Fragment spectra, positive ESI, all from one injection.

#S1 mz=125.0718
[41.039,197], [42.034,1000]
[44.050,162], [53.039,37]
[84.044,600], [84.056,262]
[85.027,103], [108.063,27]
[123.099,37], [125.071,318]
Ion formula C6H9N2O+; adduct and structure open.
Peak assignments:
- 125.071 = precursor
- 84.044 = C4H6NO+ (C2H3N lost)
- 44.050 = C2H6N+ (C4H3NO lost)
- 42.034 = C2H4N+ (C4H5NO lost)
- 41.039 = C3H5+ (C3H4N2O lost)

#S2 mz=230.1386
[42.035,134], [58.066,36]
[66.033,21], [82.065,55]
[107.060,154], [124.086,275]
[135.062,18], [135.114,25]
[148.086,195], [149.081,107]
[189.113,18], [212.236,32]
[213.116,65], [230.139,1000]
Ion formula C12H16N5+; adduct and structure open. Likely class: Diazines.
Peak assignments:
- 230.139 = precursor
- 189.113 = C10H13N4+ (C2H3N lost)
- 149.081 = C7H9N4+ (C5H7N lost)
- 148.086 = C8H10N3+ (C4H6N2 lost)
- 124.086 = C6H10N3+ (C6H6N2 lost)
- 107.060 = C6H7N2+ (C6H9N3 lost)
- 82.065 = C5H8N+ (C7H8N4 lost)
- 66.033 = C4H4N+ (C8H12N4 lost)
- 58.066 = C3H8N+ (C9H8N4 lost)
- 42.035 = C2H4N+ (C10H12N4 lost)

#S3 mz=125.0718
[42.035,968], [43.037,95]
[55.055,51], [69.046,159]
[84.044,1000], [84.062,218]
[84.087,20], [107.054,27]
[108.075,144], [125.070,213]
Ion formula C6H9N2O+; adduct and structure open.
Peak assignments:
- 125.070 = precursor
- 84.044 = C4H6NO+ (C2H3N lost)
- 69.046 = C3H5N2+ (C3H4O lost)
- 55.055 = C4H7+ (C2H2N2O lost)
- 42.035 = C2H4N+ (C4H5NO lost)

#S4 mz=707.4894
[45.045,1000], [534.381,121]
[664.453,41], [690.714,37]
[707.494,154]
Not annotated.

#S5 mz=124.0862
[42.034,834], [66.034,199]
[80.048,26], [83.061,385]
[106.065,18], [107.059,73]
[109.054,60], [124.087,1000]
Ion formula C6H10N3+; adduct and structure open. Possibly formed in the source.
Peak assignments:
- 124.087 = precursor
- 107.059 = C6H7N2+ (NH3 lost)
- 83.061 = C4H7N2+ (C2H3N lost)
- 66.034 = C4H4N+ (C2H6N2 lost)
- 42.034 = C2H4N+ (C4H6N2 lost)

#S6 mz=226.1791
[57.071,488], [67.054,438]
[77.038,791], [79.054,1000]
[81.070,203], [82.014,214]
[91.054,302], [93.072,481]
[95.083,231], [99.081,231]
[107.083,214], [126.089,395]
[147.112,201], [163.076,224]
Ion formula C13H24NO2+; adduct and structure open.
Peak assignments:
- 99.081 = C6H11O+ (C7H13NO lost)
- 91.054 = C7H7+ (C6H17NO2 lost)
- 81.070 = C6H9+ (C7H15NO2 lost)
- 79.054 = C6H7+ (C7H17NO2 lost)
- 77.038 = C6H5+ (C7H19NO2 lost)
- 67.054 = C5H7+ (C8H17NO2 lost)
- 57.071 = C4H9+ (C9H15NO2 lost)

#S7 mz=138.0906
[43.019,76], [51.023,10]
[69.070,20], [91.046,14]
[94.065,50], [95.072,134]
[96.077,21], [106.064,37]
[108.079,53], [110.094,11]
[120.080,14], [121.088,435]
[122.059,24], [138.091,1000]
C8H12NO+; most likely C8H11NO as [M+H]+. No structure assigned.
Structure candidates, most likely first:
- 2,4,6-Trimethylpyridine 1-oxide, Cc1cc(C)[n+]([O-])c(C)c1 as [M+H]+ (25%)
- 1-hydroxy-2,4,5-trimethylpyridin-1-ium, Cc1cc(C)[n+](O)cc1C as [M]+ (13%)
- 1-hydroxy-2,3,6-trimethylpyridin-1-ium, Cc1ccc(C)[n+](O)c1C as [M]+ (9%)
- 1-hydroxy-2,3,4-trimethylpyridin-1-ium, Cc1cc[n+](O)c(C)c1C as [M]+ (7%)
- 2,3,5-trimethyl-1-oxidopyridin-1-ium, Cc1cc(C)c(C)[n+]([O-])c1 as [M+H]+ (4%)
- something else (42%)
Peak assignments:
- 138.091 = precursor
- 122.059 = C7H8NO+ (CH4 lost)
- 106.064 = C7H8N+ (CH4O lost)
- 94.065 = C6H8N+ (C2H4O lost)
- 69.070 = C5H9+ (C3H3NO lost)
- 43.019 = C2H3O+ (C6H9N lost)

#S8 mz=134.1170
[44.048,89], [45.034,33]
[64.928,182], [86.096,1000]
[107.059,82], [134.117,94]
C6H16NO2+; most likely C6H15NO2 as [M+H]+. No structure assigned.
Peak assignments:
- 134.117 = precursor
- 86.096 = C5H12N+ (CH4O2 lost)
- 44.048 = C2H6N+ (C4H10O2 lost)

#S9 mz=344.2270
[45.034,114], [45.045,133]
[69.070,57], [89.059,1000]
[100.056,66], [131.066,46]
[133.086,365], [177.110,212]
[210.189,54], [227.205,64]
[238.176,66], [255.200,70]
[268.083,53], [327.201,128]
heptaethylene glycol, OCCOCCOCCOCCOCCOCCOCCO; C14H30O8, [M+NH4]+. No standard was run. Likely class: Organooxygen compounds.
Structure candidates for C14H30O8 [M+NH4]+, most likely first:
- heptaethylene glycol, OCCOCCOCCOCCOCCOCCOCCO (93%)
- something else (7%)
Peak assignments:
- 327.201 = C14H31O8+ (NH3 lost)
- 177.110 = C8H17O4+ (piece *CCOCCOCCOCCO)
- 133.086 = C6H13O3+ (piece *CCOCCOCCO)
- 89.059 = C4H9O2+ (piece *CCOCCO)
- 69.070 = C5H9+
- 45.034 = C2H5O+

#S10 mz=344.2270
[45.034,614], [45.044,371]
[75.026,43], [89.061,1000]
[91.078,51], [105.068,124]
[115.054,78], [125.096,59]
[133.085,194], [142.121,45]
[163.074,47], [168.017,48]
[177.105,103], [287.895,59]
heptaethylene glycol, OCCOCCOCCOCCOCCOCCOCCO; C14H30O8, [M+NH4]+. No standard was run. Likely class: Organooxygen compounds.
Structure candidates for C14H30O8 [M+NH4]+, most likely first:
- heptaethylene glycol, OCCOCCOCCOCCOCCOCCOCCO (94%)
- something else (6%)
Peak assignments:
- 163.074 = C10H11O2+ (C4H23NO6 lost)
- 133.085 = C6H13O3+ (piece *CCOCCOCCO)
- 125.096 = C8H13O+
- 115.054 = C9H7+
- 89.061 = C4H9O2+ (piece *CCOCCO)
- 45.034 = C2H5O+

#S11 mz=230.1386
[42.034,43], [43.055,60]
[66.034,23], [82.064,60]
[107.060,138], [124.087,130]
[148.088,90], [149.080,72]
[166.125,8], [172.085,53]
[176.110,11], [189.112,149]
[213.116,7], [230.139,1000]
Ion formula C12H16N5+; adduct and structure open. Likely class: Diazines.
Peak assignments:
- 230.139 = precursor
- 189.112 = C10H13N4+ (C2H3N lost)
- 172.085 = C10H10N3+ (C2H6N2 lost)
- 148.088 = C8H10N3+ (C4H6N2 lost)
- 124.087 = C6H10N3+ (C6H6N2 lost)
- 107.060 = C6H7N2+ (C6H9N3 lost)
- 82.064 = C5H8N+ (C7H8N4 lost)
- 66.034 = C4H4N+ (C8H12N4 lost)
- 43.055 = C3H7+ (C9H9N5 lost)
- 42.034 = C2H4N+ (C10H12N4 lost)

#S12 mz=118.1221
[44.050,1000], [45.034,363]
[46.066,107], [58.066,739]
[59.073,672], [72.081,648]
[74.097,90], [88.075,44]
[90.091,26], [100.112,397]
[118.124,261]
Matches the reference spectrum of N,N-Diethylethanolamine. Formula C6H15NO, ion [M+H]+, structure CCN(CC)CCO. Compound class: Organic nitrogen compounds > Organonitrogen compounds.
Peak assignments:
- 118.124 = precursor
- 100.112 = C6H14N+ (H2O lost)
- 74.097 = C4H12N+ (C2H4O lost)
- 72.081 = C4H10N+ (C2H6O lost)
- 58.066 = C3H8N+ (C3H8O lost)
- 46.066 = C2H8N+ (C4H8O lost)
- 45.034 = C2H5O+ (C4H11N lost)
- 44.050 = C2H6N+ (C4H10O lost)

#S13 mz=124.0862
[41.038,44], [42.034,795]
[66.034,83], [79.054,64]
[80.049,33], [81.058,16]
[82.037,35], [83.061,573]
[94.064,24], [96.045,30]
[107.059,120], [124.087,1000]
Ion formula C6H10N3+; adduct and structure open.
Peak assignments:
- 124.087 = precursor
- 107.059 = C6H7N2+ (NH3 lost)
- 83.061 = C4H7N2+ (C2H3N lost)
- 80.049 = C5H6N+ (CH4N2 lost)
- 66.034 = C4H4N+ (C2H6N2 lost)
- 42.034 = C2H4N+ (C4H6N2 lost)
- 41.038 = C3H5+ (C3H5N3 lost)

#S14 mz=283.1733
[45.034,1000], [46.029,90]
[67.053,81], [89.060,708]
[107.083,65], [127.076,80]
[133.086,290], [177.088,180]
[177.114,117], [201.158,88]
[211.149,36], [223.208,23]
Hexaethylene glycol, OCCOCCOCCOCCOCCOCCO; C12H26O7, [M+H]+. No standard was run. Likely class: Organooxygen compounds.
Structure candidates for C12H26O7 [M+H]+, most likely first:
- Hexaethylene glycol, OCCOCCOCCOCCOCCOCCO (94%)
- something else (6%)
Peak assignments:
- 177.114 = C8H17O4+ (piece *CCOCCOCCOCCO)
- 133.086 = C6H13O3+ (piece *CCOCCOCCO)
- 127.076 = C7H11O2+ (C5H16O5 lost)
- 89.060 = C4H9O2+ (piece *CCOCCO)
- 67.053 = C5H7+
- 45.034 = C2H5O+

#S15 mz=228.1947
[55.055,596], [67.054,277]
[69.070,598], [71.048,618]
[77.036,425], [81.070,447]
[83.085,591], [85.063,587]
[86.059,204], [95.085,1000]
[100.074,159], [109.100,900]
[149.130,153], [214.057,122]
Ion formula C13H26NO2+; adduct and structure open.
Peak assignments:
- 109.100 = C8H13+ (C5H13NO2 lost)
- 95.085 = C7H11+ (C6H15NO2 lost)
- 86.059 = C4H8NO+ (C9H18O lost)
- 85.063 = C5H9O+ (C8H17NO lost)
- 83.085 = C6H11+ (C7H15NO2 lost)
- 81.070 = C6H9+ (C7H17NO2 lost)
- 71.048 = C4H7O+ (C9H19NO lost)
- 69.070 = C5H9+ (C8H17NO2 lost)
- 67.054 = C5H7+ (C8H19NO2 lost)
- 55.055 = C4H7+ (C9H19NO2 lost)

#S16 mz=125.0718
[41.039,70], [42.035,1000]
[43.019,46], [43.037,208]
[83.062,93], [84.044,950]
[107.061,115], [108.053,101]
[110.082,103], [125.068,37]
Ion formula C6H9N2O+; adduct and structure open.
Peak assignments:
- 107.061 = C6H7N2+ (H2O lost)
- 84.044 = C4H6NO+ (C2H3N lost)
- 83.062 = C4H7N2+ (C2H2O lost)
- 43.019 = C2H3O+ (C4H6N2 lost)
- 42.035 = C2H4N+ (C4H5NO lost)
- 41.039 = C3H5+ (C3H4N2O lost)

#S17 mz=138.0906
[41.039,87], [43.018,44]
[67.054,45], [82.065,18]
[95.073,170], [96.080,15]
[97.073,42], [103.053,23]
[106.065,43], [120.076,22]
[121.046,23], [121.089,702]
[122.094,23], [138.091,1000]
Ion formula C8H12NO+; adduct and structure open.
Structure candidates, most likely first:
- 2,4,6-Trimethylpyridine 1-oxide, Cc1cc(C)[n+]([O-])c(C)c1 as [M+H]+ (17%)
- 1-hydroxy-3,4,5-trimethylpyridin-1-ium, Cc1c[n+](O)cc(C)c1C as [M]+ (9%)
- 1-hydroxy-2,3,4-trimethylpyridin-1-ium, Cc1cc[n+](O)c(C)c1C as [M]+ (9%)
- 1-hydroxy-2,3,6-trimethylpyridin-1-ium, Cc1ccc(C)[n+](O)c1C as [M]+ (8%)
- 2,4,5-trimethyl-1-oxidopyridin-1-ium, Cc1cc(C)[n+]([O-])cc1C as [M+H]+ (4%)
- something else (53%)
Peak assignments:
- 138.091 = precursor
- 106.065 = C7H8N+ (CH4O lost)
- 67.054 = C5H7+ (C3H5NO lost)
- 43.018 = C2H3O+ (C6H9N lost)
- 41.039 = C3H5+ (C5H7NO lost)

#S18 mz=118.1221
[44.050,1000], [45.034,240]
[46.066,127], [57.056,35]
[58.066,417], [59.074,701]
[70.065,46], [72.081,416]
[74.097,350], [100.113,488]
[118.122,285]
Putatively N,N-Diethylethanolamine (C6H15NO, [M+H]+): CCN(CC)CCO. Class: Organic nitrogen compounds > Organonitrogen compounds.
Peak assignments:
- 118.122 = precursor
- 100.113 = C6H14N+ (H2O lost)
- 74.097 = C4H12N+ (C2H4O lost)
- 72.081 = C4H10N+ (C2H6O lost)
- 70.065 = C4H8N+ (C2H8O lost)
- 58.066 = C3H8N+ (C3H8O lost)
- 46.066 = C2H8N+ (C4H8O lost)
- 45.034 = C2H5O+ (C4H11N lost)
- 44.050 = C2H6N+ (C4H10O lost)

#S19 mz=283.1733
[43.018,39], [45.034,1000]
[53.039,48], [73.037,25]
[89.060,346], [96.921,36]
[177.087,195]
Hexaethylene glycol, OCCOCCOCCOCCOCCOCCO; C12H26O7, [M+H]+. No standard was run. Likely class: Organooxygen compounds.
Structure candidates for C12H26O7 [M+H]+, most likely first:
- Hexaethylene glycol, OCCOCCOCCOCCOCCOCCO (95%)
- something else (5%)
Peak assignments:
- 89.060 = C4H9O2+ (piece *CCOCCO)
- 53.039 = C4H5+
- 45.034 = C2H5O+

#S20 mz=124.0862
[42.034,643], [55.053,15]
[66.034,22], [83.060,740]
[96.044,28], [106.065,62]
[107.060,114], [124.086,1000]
Ion formula C6H10N3+; adduct and structure open.
Peak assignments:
- 124.086 = precursor
- 107.060 = C6H7N2+ (NH3 lost)
- 83.060 = C4H7N2+ (C2H3N lost)
- 42.034 = C2H4N+ (C4H6N2 lost)

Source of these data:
Species: Homo sapiens
Mass spectrometer: 6545 Q-TOF LC/MS
Study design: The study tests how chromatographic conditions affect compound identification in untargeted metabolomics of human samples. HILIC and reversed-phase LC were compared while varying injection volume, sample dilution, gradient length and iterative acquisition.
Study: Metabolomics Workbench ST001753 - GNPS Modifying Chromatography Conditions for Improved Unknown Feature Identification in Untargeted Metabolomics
